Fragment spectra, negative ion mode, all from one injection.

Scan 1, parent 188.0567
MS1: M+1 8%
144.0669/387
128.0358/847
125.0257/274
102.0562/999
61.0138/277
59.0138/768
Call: The ion is C7H10NO5-. Likely class: Carboxylic acids and derivatives. RT = 11.7 min Collision energy 77.
Peak formulas, by exact mass: 59.0138 C2H3O2- | 102.0562 C4H8NO2- | 128.0358 C5H6NO3- | 144.0669 C6H10NO3-

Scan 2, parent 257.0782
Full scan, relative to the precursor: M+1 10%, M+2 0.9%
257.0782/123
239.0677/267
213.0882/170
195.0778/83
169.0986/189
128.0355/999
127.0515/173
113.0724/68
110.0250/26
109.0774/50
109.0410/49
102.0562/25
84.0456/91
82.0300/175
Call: The ion is C10H13N2O6-. Likely class: Carboxylic acids and derivatives. RT = 11.7 min Collision energy 77.
Peak formulas, by exact mass: 82.0300 C4H4NO- | 84.0456 C4H6NO- | 109.0410 C5H5N2O- | 109.0774 C6H9N2- | 113.0724 C5H9N2O- | 127.0515 C5H7N2O2- | 128.0355 C5H6NO3- | 169.0986 C8H13N2O2- | 195.0778 C9H11N2O3- | 213.0882 C9H13N2O4- | 239.0677 C10H11N2O5- | 257.0782 C10H13N2O6- precursor

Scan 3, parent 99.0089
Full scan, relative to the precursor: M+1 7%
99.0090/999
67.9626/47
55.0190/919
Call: Ion C4H3O3-, likely [M-H]- of C4H4O3; structure open. RT = 11.9 min Collision energy 77.
Possible structures for C4H4O3 [M-H]- (probability): 0.08 Succinic anhydride, O=C1CCC(=O)O1 | 0.08 4-oxooxetane-2-carbaldehyde, O=CC1CC(=O)O1 | 0.03 O=C(O)C1=CC1O (in silico) | 0.81 something else
Peak formulas, by exact mass: 55.0190 C3H3O- | 99.0090 C4H3O3- precursor

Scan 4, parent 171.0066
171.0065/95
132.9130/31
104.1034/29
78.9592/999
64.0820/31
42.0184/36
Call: Ion C3H8O6P-, likely [M-H]- of C3H9O6P; structure open. RT = 12.0 min Collision energy 77.
Possible structures for C3H9O6P [M-H]- (probability): 0.36 Glycerol 3-phosphate, O=P(O)(O)OCC(O)CO | 0.10 Glycerol 2-phosphate, O=P(O)(O)OC(CO)CO | 0.04 dimethoxymethyl dihydrogen phosphate, COC(OC)OP(=O)(O)O | 0.50 something else
Peak formulas, by exact mass: 78.9592 O3P- | 171.0065 C3H8O6P- precursor

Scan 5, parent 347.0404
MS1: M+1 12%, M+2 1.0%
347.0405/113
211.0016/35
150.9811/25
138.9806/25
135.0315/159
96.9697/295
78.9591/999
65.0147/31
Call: Level 2: Inosine-5'-monophosphate | C10H13N4O8P | [M-H]- | O=c1[nH]cnc2c1ncn2C1OC(COP(=O)(O)O)C(O)C1O. Class: Purine nucleotides. RT = 12.1 min Collision energy 77.
Peak formulas, by exact mass: 78.9591 O3P- metaphosphate | 96.9697 H2O4P- dihydrogen phosphate | 135.0315 C5H3N4O- | 211.0016 C5H8O7P- | 347.0405 C10H12N4O8P- precursor

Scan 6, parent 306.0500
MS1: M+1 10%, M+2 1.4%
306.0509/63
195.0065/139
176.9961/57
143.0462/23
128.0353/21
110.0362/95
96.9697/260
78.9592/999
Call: C9H14N3O7P, seen as [M-H]-. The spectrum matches 2'-deoxycytidine 5'-monophosphate, Nc1ccn(C2CC(O)C(COP(=O)(O)O)O2)c(=O)n1 (MSI level 2). Isomers are not excluded. RT = 12.2 min Collision energy 77.
Peak formulas, by exact mass: 78.9592 O3P- metaphosphate | 96.9697 H2O4P- dihydrogen phosphate | 110.0362 C4H4N3O- | 176.9961 C5H6O5P- | 195.0065 C5H8O6P- | 306.0509 C9H13N3O7P- precursor

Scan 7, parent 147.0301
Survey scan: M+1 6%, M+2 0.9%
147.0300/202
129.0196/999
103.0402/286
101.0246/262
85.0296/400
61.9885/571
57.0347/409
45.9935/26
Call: 2-Hydroxyglutaric acid, C5H8O5, [M-H]-, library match (level 2). SMILES O=C(O)CCC(O)C(=O)O No standard was run, so an isomer is possible. (Hydroxy acids and derivatives). RT = 12.4 min Collision energy 77.
Peak formulas, by exact mass: 57.0347 C3H5O- | 85.0296 C4H5O2- | 101.0246 C4H5O3- | 103.0402 C4H7O3- | 129.0196 C5H5O4- | 147.0300 C5H7O5- precursor

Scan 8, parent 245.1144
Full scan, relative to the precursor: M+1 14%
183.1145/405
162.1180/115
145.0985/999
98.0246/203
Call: Ion C10H17N2O5-, likely [M-H]- of C10H18N2O5; structure open. Likely class: Carboxylic acids and derivatives. RT = 12.5 min Collision energy 77.
Possible structures for C10H18N2O5 [M-H]- (probability): 0.35 6-amino-2-(3-carboxypropanoylamino)hexanoic acid, NCCCCC(NC(=O)CCC(=O)O)C(=O)O | 0.65 something else
Peak formulas, by exact mass: 98.0246 C4H4NO2- | 145.0985 C6H13N2O2- | 183.1145 C9H15N2O2-

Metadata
Organism: Escherichia coli
Mass spectrometer: Thermo Orbitrap Exploris 240
Strain: clinical isolate
Time: 0 h
Material: bacterial cell pellet
Dose: 4x MIC
Data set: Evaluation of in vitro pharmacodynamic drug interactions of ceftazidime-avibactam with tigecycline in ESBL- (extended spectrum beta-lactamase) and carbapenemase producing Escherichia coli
